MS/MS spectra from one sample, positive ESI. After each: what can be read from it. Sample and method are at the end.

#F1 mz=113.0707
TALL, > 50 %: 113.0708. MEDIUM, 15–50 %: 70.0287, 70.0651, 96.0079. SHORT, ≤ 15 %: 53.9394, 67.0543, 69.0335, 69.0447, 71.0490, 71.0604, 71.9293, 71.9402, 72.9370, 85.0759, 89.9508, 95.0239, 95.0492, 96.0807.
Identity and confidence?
Ion formula C5H9N2O+; adduct and structure open. (p = 0.99). It comes off at 463 s.
Annotated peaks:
69.0335: C4H5O+ (loss of CH4N2)
69.0447: C3H5N2+ (loss of C2H4O)
70.0287: C3H4NO+ (loss of C2H5N)
70.0651: C4H8N+ (loss of HNCO)
71.0490: C4H7O+ (loss of CH2N2)
71.0604: C3H7N2+ (loss of C2H2O)
85.0759: C4H9N2+ (loss of CO)
113.0708: precursor
Possible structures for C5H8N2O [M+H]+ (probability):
4,5-dimethyl-1,5-dihydroimidazol-2-one, CC1=NC(=O)NC1C: 28%
4-methyl-5,6-dihydro-1H-pyrimidin-2-one, CC1=NC(=O)NCC1: 11%
2,4-dimethyl-1,2-dihydroimidazol-5-one, CC1=NC(C)NC1=O: 8%
2-methyl-2,3-dihydro-1H-pyrimidin-4-one, CC1NC=CC(=O)N1: 6%
not listed: 47%

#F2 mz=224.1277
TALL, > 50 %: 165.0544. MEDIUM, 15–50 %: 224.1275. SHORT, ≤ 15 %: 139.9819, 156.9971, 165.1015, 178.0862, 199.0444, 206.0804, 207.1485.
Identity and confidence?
Ion formula C12H18NO3+; adduct and structure open. (p = 0.90). It comes off at 465 s.
Annotated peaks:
165.0544: C9H9O3+ (loss of C3H9N)
178.0862: C10H12NO2+ (loss of C2H6O)
224.1275: precursor

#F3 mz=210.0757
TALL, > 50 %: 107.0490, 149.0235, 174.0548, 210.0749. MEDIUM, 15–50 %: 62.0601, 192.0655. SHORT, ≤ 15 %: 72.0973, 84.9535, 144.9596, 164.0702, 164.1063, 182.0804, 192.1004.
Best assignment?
Likely formula C10H11NO4 ([M+H]+, ion C10H12NO4+). Class: Benzene and substituted derivatives. (p = 0.94). It comes off at 466 s.
Annotated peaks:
62.0601: C2H8NO+ (loss of C8H4O3)
107.0490: C7H7O+ (loss of C3H5NO3)
149.0235: C8H5O3+ (loss of C2H7NO)
164.0702: C9H10NO2+ (loss of CH2O2)
174.0548: C10H8NO2+ (loss of 2 H2O)
182.0804: C9H12NO3+ (loss of CO)
192.0655: C10H10NO3+ (loss of H2O)
210.0749: precursor
Possible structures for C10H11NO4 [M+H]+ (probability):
2-(2-aminoethoxycarbonyl)benzoic acid, NCCOC(=O)c1ccccc1C(=O)O: 23%
2-(2-hydroxyethylcarbamoyl)benzoic acid, O=C(O)c1ccccc1C(=O)NCCO: 20%
not listed: 57%

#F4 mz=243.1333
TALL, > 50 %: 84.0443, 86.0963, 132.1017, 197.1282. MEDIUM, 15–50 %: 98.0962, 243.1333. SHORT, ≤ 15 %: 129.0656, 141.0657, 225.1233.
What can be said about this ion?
Ion formula C11H19N2O4+; adduct and structure open. Class: Carboxylic acids and derivatives. (p = 1.00). It comes off at 467 s.
Annotated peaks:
84.0443: C4H6NO+ (loss of C7H13NO3)
86.0963: C5H12N+ (loss of C6H7NO4)
98.0962: C6H12N+ (loss of C5H7NO4)
129.0656: C5H9N2O2+ (loss of C6H10O2)
132.1017: C6H14NO2+ (loss of C5H5NO2)
141.0657: C6H9N2O2+ (loss of C5H10O2)
197.1282: C10H17N2O2+ (loss of CH2O2)
225.1233: C11H17N2O3+ (loss of H2O)
243.1333: precursor

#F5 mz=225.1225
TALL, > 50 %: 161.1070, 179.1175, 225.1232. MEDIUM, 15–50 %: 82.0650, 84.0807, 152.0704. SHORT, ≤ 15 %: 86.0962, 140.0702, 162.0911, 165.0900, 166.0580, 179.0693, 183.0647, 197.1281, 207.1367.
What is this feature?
Ion formula C11H17N2O3+; adduct and structure open. Class: Carboxylic acids and derivatives. (p = 0.98). It comes off at 468 s.
Annotated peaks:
82.0650: C5H8N+ (loss of C6H9NO3)
84.0807: C5H10N+ (loss of C6H7NO3)
86.0962: C5H12N+ (loss of C6H5NO3)
152.0704: C8H10NO2+ (loss of C3H7NO)
161.1070: C10H13N2+ (loss of CH2O2 + H2O)
179.1175: C10H15N2O+ (loss of CH2O2)
197.1281: C10H17N2O2+ (loss of CO)
225.1232: precursor

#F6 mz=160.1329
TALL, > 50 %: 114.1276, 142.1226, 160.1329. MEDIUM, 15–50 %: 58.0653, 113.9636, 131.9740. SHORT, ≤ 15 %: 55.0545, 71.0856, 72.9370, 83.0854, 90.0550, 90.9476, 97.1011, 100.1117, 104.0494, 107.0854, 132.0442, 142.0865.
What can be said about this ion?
Ion formula C8H18NO2+; adduct and structure open. (p = 0.99). It comes off at 470 s.
Annotated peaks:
55.0545: C4H7+ (loss of C4H11NO2)
58.0653: C3H8N+ (loss of C5H10O2)
71.0856: C5H11+ (loss of C3H7NO2)
83.0854: C6H11+ (loss of C2H7NO2)
90.0550: C3H8NO2+ (loss of C5H10)
97.1011: C7H13+ (loss of CH5NO2)
100.1117: C6H14N+ (loss of C2H4O2)
107.0854: C8H11+ (loss of 2 H2O + NH3)
114.1276: C7H16N+ (loss of CH2O2)
142.1226: C8H16NO+ (loss of H2O)
160.1329: precursor

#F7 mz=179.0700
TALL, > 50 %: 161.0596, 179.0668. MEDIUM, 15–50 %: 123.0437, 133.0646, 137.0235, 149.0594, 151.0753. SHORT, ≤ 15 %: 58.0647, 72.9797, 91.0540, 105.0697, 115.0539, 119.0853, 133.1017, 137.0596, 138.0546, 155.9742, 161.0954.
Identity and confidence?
No annotation. It comes off at 471 s.

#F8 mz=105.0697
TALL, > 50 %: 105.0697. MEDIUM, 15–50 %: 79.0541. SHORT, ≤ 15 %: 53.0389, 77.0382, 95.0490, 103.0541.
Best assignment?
Ion formula C8H9+; adduct and structure open. (p = 1.00). It comes off at 473 s.
Annotated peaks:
53.0389: C4H5+ (loss of C4H4)
77.0382: C6H5+ (loss of C2H4)
79.0541: C6H7+ (loss of C2H2)
105.0697: precursor

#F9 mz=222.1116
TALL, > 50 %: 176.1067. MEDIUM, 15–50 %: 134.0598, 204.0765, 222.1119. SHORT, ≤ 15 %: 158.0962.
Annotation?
Likely formula C12H15NO3 ([M+H]+, ion C12H16NO3+). (p = 0.96). It comes off at 474 s.
Annotated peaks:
134.0598: C8H8NO+ (loss of C4H8O2)
158.0962: C11H12N+ (loss of CH2O2 + H2O)
176.1067: C11H14NO+ (loss of CH2O2)
222.1119: precursor

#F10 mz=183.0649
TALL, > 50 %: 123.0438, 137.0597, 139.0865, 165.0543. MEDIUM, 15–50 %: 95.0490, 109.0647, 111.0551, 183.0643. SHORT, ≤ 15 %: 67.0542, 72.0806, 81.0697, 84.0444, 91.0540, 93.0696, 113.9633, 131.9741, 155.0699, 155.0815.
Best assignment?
Ion formula C9H11O4+; adduct and structure open. (p = 1.00). It comes off at 476 s.
Annotated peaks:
67.0542: C5H7+ (loss of C4H4O4)
81.0697: C6H9+ (loss of C3H2O4)
91.0540: C7H7+ (loss of C2H4O4)
93.0696: C7H9+ (loss of C2H2O4)
95.0490: C6H7O+ (loss of C3H4O3)
109.0647: C7H9O+ (loss of C2H2O3)
123.0438: C7H7O2+ (loss of C2H4O2)
137.0597: C8H9O2+ (loss of CH2O2)
155.0699: C8H11O3+ (loss of CO)
165.0543: C9H9O3+ (loss of H2O)
183.0643: precursor

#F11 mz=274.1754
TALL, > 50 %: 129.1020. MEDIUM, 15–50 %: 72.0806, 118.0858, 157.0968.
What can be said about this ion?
Likely formula C12H23N3O4 ([M+H]+, ion C12H24N3O4+). (p = 0.99). It comes off at 478 s.
Annotated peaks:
72.0806: C4H10N+
118.0858: C5H12NO2+ (loss of C7H12N2O2)
129.1020: C6H13N2O+ (loss of C6H11NO3)
157.0968: C7H13N2O2+ (loss of C5H11NO2)
Possible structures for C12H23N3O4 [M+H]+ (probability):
Gly-Val-Val, CC(C)C(NC(=O)C(NC(=O)CN)C(C)C)C(=O)O: 45%
Val-Gly-Val, CC(C)C(N)C(=O)NCC(=O)NC(C(=O)O)C(C)C: 5%
not listed: 50%

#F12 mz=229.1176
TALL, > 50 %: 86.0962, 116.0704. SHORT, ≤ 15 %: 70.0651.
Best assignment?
Ion formula C10H17N2O4+; adduct and structure open. (p = 1.00). It comes off at 478 s.
Annotated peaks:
70.0651: C4H8N+ (loss of C6H9NO4)
86.0962: C5H12N+ (loss of C5H5NO4)
116.0704: C5H10NO2+ (loss of C5H7NO2)

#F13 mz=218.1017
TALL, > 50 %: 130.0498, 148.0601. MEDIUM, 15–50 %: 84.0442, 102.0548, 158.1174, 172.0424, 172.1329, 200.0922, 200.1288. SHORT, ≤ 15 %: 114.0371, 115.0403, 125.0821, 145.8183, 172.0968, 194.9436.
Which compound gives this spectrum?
Likely formula C9H15NO5 ([M+H]+, ion C9H16NO5+). Class: Carboxylic acids and derivatives. (p = 0.98). It comes off at 479 s.
Annotated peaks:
84.0442: C4H6NO+ (loss of C5H10O4)
102.0548: C4H8NO2+ (loss of C5H8O3)
130.0498: C5H8NO3+ (loss of C4H8O2)
148.0601: C5H10NO4+ (loss of C4H6O)
172.0968: C8H14NO3+ (loss of CH2O2)
200.0922: C9H14NO4+ (loss of H2O)
Possible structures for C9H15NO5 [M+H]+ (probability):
2-(butanoylamino)pentanedioic acid, CCCC(=O)NC(CCC(=O)O)C(=O)O: 19%
not listed: 81%

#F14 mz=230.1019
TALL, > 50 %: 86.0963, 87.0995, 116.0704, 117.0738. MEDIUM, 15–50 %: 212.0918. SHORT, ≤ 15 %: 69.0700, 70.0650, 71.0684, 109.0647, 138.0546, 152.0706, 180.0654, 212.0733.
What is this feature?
Likely formula C10H15NO5 ([M+H]+, ion C10H16NO5+). (p = 0.96). It comes off at 480 s.
Annotated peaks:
70.0650: C4H8N+ (loss of C6H8O5)
86.0963: C5H12N+ (loss of C5H4O5)
109.0647: C7H9O+ (loss of C3H7NO4)
116.0704: C5H10NO2+ (loss of C5H6O3)
138.0546: C7H8NO2+ (loss of C3H8O3)
152.0706: C8H10NO2+ (loss of C2H6O3)
180.0654: C9H10NO3+ (loss of CH6O2)
212.0918: C10H14NO4+ (loss of H2O)
Possible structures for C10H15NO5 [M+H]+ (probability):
1-(4-carboxybutanoyl)pyrrolidine-2-carboxylic acid, O=C(O)CCCC(=O)N1CCCC1C(=O)O: 16%
CC(CC(=O)O)C(=O)N1CCCC1C(=O)O: 16%
1-[(3R)-3-carboxybutanoyl]pyrrolidine-2-carboxylic acid, CC(CC(=O)N1CCCC1C(=O)O)C(=O)O: 16%
not listed: 52%

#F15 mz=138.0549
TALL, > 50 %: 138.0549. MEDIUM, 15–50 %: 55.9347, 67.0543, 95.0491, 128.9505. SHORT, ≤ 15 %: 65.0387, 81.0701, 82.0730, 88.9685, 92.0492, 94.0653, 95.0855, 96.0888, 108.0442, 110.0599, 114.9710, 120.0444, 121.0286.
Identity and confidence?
Ion formula C7H8NO2+; adduct and structure open. (p = 1.00). It comes off at 481 s.
Annotated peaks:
65.0387: C5H5+ (loss of C2H3NO2)
67.0543: C5H7+ (loss of C2HNO2)
92.0492: C6H6N+ (loss of CH2O2)
94.0653: C6H8N+ (loss of CO2)
95.0491: C6H7O+ (loss of HNCO)
108.0442: C6H6NO+ (loss of CH2O)
110.0599: C6H8NO+ (loss of CO)
120.0444: C7H6NO+ (loss of H2O)
121.0286: C7H5O2+ (loss of NH3)
138.0549: precursor

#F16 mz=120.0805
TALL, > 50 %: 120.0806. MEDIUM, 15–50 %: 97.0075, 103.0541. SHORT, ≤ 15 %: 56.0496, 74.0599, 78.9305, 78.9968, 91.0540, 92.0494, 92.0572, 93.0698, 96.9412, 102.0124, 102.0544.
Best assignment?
Ion formula C8H10N+; adduct and structure open. Possibly formed in the source. (p = 1.00). It comes off at 482 s.
Annotated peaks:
56.0496: C3H6N+ (loss of C5H4)
91.0540: C7H7+ (loss of CH3N)
92.0494: C6H6N+ (loss of C2H4)
93.0698: C7H9+ (loss of HCN)
103.0541: C8H7+ (loss of NH3)
120.0806: precursor

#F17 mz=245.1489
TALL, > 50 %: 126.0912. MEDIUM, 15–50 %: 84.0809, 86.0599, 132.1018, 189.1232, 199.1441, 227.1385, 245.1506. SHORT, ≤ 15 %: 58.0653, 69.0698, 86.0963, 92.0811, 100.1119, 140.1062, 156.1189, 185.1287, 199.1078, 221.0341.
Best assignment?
Likely formula C11H20N2O4 ([M+H]+, ion C11H21N2O4+). (p = 0.95). It comes off at 483 s.
Annotated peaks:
58.0653: C3H8N+ (loss of C8H13NO4)
69.0698: C5H9+ (loss of C6H12N2O4)
84.0809: C5H10N+ (loss of C6H11NO4)
86.0599: C4H8NO+ (loss of C7H13NO3)
86.0963: C5H12N+ (loss of C6H9NO4)
100.1119: C6H14N+ (loss of C5H7NO4)
126.0912: C7H12NO+ (loss of C4H9NO3)
132.1018: C6H14NO2+ (loss of C5H7NO2)
140.1062: C8H14NO+ (loss of C3H7NO3)
185.1287: C9H17N2O2+ (loss of C2H4O2)
189.1232: C8H17N2O3+ (loss of C3H4O)
199.1078: C9H15N2O3+ (loss of C2H6O)
199.1441: C10H19N2O2+ (loss of CH2O2)
227.1385: C11H19N2O3+ (loss of H2O)
245.1506: precursor
Possible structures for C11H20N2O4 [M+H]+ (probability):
Hydroxyprolyl-Isoleucine, CCC(C)C(NC(=O)C1CC(O)CN1)C(=O)O: 8%
hydroxyprolyl-l-leucine, CC(C)CC(NC(=O)C1CC(O)CN1)C(=O)O: 7%
not listed: 85%

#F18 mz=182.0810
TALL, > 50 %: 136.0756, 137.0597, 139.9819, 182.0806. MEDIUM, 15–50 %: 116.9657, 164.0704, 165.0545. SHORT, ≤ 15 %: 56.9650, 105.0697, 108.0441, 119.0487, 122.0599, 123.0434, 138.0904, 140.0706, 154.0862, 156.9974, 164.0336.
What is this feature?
Likely formula C9H11NO3 ([M+H]+, ion C9H12NO3+). (p = 0.95). It comes off at 483 s.
Annotated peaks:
105.0697: C8H9+ (loss of CH3NO3)
108.0441: C6H6NO+ (loss of C3H6O2)
119.0487: C8H7O+ (loss of CH5NO2)
122.0599: C7H8NO+ (loss of C2H4O2)
123.0434: C7H7O2+ (loss of C2H5NO)
136.0756: C8H10NO+ (loss of CH2O2)
137.0597: C8H9O2+ (loss of CH3NO)
138.0904: C8H12NO+ (loss of CO2)
140.0706: C7H10NO2+ (loss of C2H2O)
154.0862: C8H12NO2+ (loss of CO)
164.0704: C9H10NO2+ (loss of H2O)
165.0545: C9H9O3+ (loss of NH3)
182.0806: precursor
Possible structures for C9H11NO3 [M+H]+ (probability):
Tyrosine, NC(Cc1ccc(O)cc1)C(=O)O: 19%
not listed: 81%

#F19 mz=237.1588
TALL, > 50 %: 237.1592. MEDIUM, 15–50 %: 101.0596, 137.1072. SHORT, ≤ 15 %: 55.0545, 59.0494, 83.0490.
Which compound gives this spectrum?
Ion formula C13H21N2O2+; adduct and structure open. (p = 0.98). It comes off at 486 s.
Annotated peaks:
55.0545: C4H7+ (loss of C9H14N2O2)
83.0490: C5H7O+ (loss of C8H14N2O)
101.0596: C5H9O2+ (loss of C8H12N2)
137.1072: C8H13N2+ (loss of C5H8O2)
237.1592: precursor

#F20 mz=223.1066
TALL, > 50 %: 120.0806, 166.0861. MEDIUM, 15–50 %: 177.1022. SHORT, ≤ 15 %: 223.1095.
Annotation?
Glycyl-L-phenylalanine, C11H14N2O3, [M+H]+, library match (level 2). SMILES NCC(=O)NC(Cc1ccccc1)C(=O)O. It comes off at 488 s.
Annotated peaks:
120.0806: C8H10N+ phenylalanine immonium
166.0861: C9H12NO2+ (*NC(Cc1ccccc1)C(=O)O)
177.1022: C10H13N2O+ (loss of CH2O2)
223.1095: precursor

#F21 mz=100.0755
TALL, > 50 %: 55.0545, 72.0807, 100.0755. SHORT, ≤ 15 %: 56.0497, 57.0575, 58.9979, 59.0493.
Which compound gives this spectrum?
Ion formula C5H10NO+; adduct and structure open. Possibly formed in the source. (p = 1.00). It comes off at 490 s.
Annotated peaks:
55.0545: C4H7+ (loss of CH3NO)
56.0497: C3H6N+ (loss of C2H4O)
72.0807: C4H10N+ (loss of CO)
100.0755: precursor

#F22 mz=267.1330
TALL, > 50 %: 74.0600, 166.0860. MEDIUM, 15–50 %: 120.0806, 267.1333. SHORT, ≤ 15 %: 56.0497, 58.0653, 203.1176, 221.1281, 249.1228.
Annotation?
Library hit: H-Thr-Phe-OH; C13H18N2O4; [M+H]+; c1ccc(CC(NC(=O)C(N)C(C)O)C(=O)O)cc1. It comes off at 494 s.
Annotated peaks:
56.0497: C3H6N+
58.0653: C3H8N+
74.0600: C3H8NO+ (loss of C10H11NO3)
120.0806: C8H10N+ phenylalanine immonium
166.0860: C9H12NO2+ (*NC(Cc1ccccc1)C(=O)O)
203.1176: C12H15N2O+ (loss of CH2O2 + H2O)
221.1281: C12H17N2O2+ (loss of CH2O2)
249.1228: C13H17N2O3+ (loss of H2O)
267.1333: precursor

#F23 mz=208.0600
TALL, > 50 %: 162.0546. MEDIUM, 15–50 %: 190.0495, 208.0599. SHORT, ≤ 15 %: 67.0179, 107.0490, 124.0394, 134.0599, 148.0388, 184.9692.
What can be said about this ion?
Likely formula C10H9NO4 ([M+H]+, ion C10H10NO4+). (p = 0.95). It comes off at 501 s.
Annotated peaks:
67.0179: C4H3O+ (loss of C6H7NO3)
107.0490: C7H7O+ (loss of C3H3NO3)
124.0394: C6H6NO2+ (loss of C4H4O2)
134.0599: C8H8NO+ (loss of C2H2O3)
148.0388: C8H6NO2+ (loss of C2H4O2)
162.0546: C9H8NO2+ (loss of CH2O2)
190.0495: C10H8NO3+ (loss of H2O)
208.0599: precursor
Possible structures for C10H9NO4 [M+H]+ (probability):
2-(6-hydroxy-2-oxo-1,3-dihydroindol-3-yl)acetic acid, O=C(O)CC1C(=O)Nc2cc(O)ccc21: 8%
2-(7-hydroxy-2-oxo-1,3-dihydroindol-3-yl)acetic acid, O=C(O)CC1C(=O)Nc2c(O)cccc21: 7%
2-(5-hydroxy-2-oxo-1,3-dihydroindol-3-yl)acetic acid, O=C(O)CC1C(=O)Nc2ccc(O)cc21 (in silico): 5%
not listed: 80%

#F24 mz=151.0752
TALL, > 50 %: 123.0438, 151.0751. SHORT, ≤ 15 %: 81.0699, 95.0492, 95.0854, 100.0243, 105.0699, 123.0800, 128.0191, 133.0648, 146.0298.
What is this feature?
Ion formula C9H11O2+; adduct and structure open. (p = 1.00). It comes off at 504 s.
Annotated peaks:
105.0699: C8H9+ (loss of CH2O2)
123.0438: C7H7O2+ (loss of C2H4)
123.0800: C8H11O+ (loss of CO)
133.0648: C9H9O+ (loss of H2O)
151.0751: precursor

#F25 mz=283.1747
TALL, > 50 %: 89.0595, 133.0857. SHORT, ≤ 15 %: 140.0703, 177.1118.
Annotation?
[M+H]+, C12H26O7, OCCOCCOCCOCCOCCOCCO, Hexaethylene glycol [level 2]. It comes off at 507 s.
Annotated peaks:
89.0595: C4H9O2+ (*CCOCCO)
133.0857: C6H13O3+ (*CCOCCOCCO)
177.1118: C8H17O4+ (*CCOCCOCCOCCO)

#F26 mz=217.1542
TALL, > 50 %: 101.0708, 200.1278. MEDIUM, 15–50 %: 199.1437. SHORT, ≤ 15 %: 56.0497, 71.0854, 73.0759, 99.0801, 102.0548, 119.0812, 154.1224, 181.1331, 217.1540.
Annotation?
Likely formula C10H20N2O3 ([M+H]+, ion C10H21N2O3+). (p = 0.99). It comes off at 509 s.
Annotated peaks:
71.0854: C5H11+ (loss of C5H10N2O3)
99.0801: C6H11O+ (loss of C4H10N2O2)
101.0708: C4H9N2O+ (loss of C6H12O2)
119.0812: C4H11N2O2+ (loss of C6H10O)
154.1224: C9H16NO+ (loss of CH5NO2)
181.1331: C10H17N2O+ (loss of 2 H2O)
199.1437: C10H19N2O2+ (loss of H2O)
200.1278: C10H18NO3+ (loss of NH3)
217.1540: precursor
Possible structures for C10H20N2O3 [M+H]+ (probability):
CCCCCC(=O)NC(CCN)C(=O)O (in silico): 22%
not listed: 78%

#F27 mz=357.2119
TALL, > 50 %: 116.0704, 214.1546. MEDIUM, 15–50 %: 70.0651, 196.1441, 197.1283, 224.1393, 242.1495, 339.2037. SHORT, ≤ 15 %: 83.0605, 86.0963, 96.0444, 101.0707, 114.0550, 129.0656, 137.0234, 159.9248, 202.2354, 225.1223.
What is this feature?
Likely formula C16H28N4O5 ([M+H]+, ion C16H29N4O5+). (p = 0.97). It comes off at 510 s.
Annotated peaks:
70.0651: C4H8N+
86.0963: C5H12N+
96.0444: C5H6NO+
101.0707: C4H9N2O+
114.0550: C5H8NO2+
116.0704: C5H10NO2+
129.0656: C5H9N2O2+
137.0234: C7H5O3+
196.1441: C10H18N3O+ (loss of C6H11NO4)
197.1283: C10H17N2O2+ (loss of C6H12N2O3)
214.1546: C10H20N3O2+ (loss of C6H9NO3)
224.1393: C11H18N3O2+ (loss of C5H11NO3)
225.1223: C11H17N2O3+ (loss of C5H12N2O2)
242.1495: C11H20N3O3+ (loss of C5H9NO2)
Possible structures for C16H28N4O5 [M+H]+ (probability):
Gln-Leu-Pro, CC(C)CC(NC(=O)C(N)CCC(N)=O)C(=O)N1CCCC1C(=O)O: 46%
Gln-Ile-Pro, CCC(C)C(NC(=O)C(N)CCC(N)=O)C(=O)N1CCCC1C(=O)O: 12%
not listed: 42%

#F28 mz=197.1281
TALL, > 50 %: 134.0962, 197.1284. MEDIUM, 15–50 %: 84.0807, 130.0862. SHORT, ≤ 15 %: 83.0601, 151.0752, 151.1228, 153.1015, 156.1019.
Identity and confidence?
Ion formula C10H17N2O2+; adduct and structure open. Class: Carboxylic acids and derivatives. (p = 1.00) Co-elutes with F27, which gives this ion as a fragment: possibly formed in the source. It comes off at 513 s.
Annotated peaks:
84.0807: C5H10N+ (loss of C5H7NO2)
130.0862: C6H12NO2+ (loss of C4H5N)
134.0962: C9H12N+ (loss of CH5NO2)
153.1015: C8H13N2O+ (loss of C2H4O)
156.1019: C8H14NO2+ (loss of C2H3N)
197.1284: precursor

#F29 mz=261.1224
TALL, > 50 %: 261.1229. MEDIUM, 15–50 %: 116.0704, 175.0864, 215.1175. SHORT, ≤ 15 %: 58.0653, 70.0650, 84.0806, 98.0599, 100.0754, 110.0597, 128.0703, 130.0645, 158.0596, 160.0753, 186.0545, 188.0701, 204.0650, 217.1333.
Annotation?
Likely formula C14H16N2O3 ([M+H]+, ion C14H17N2O3+). (p = 0.85). It comes off at 519 s.
Annotated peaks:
58.0653: C3H8N+
70.0650: C4H8N+ (loss of C10H9NO3)
84.0806: C5H10N+ (loss of C9H7NO3)
98.0599: C5H8NO+ (loss of C9H9NO2)
100.0754: C5H10NO+ (loss of C9H7NO2)
110.0597: C6H8NO+ (loss of C8H9NO2)
116.0704: C5H10NO2+ (loss of C9H7NO)
128.0703: C6H10NO2+ (loss of C8H7NO)
130.0645: C9H8N+ (loss of C5H9NO3)
158.0596: C10H8NO+ (loss of C4H9NO2)
160.0753: C10H10NO+ (loss of C4H7NO2)
175.0864: C10H11N2O+ (loss of C4H6O2)
186.0545: C11H8NO2+ (loss of C3H9NO)
188.0701: C11H10NO2+ (loss of C3H7NO)
204.0650: C11H10NO3+ (loss of C3H7N)
215.1175: C13H15N2O+ (loss of CH2O2)
217.1333: C13H17N2O+ (loss of CO2)
261.1229: precursor
Possible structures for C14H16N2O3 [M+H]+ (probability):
CC1(C)NC(C(=O)O)CC12C(=O)Nc1ccccc12 (in silico): 7%
CCC1NC(C(=O)O)CC12C(=O)Nc1ccccc12 (in silico): 3%
not listed: 90%

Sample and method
Source: Homo sapiens
Extract: lyophilized
Treatment: omnivore diet
Method: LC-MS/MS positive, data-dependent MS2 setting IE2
Material: stool
Data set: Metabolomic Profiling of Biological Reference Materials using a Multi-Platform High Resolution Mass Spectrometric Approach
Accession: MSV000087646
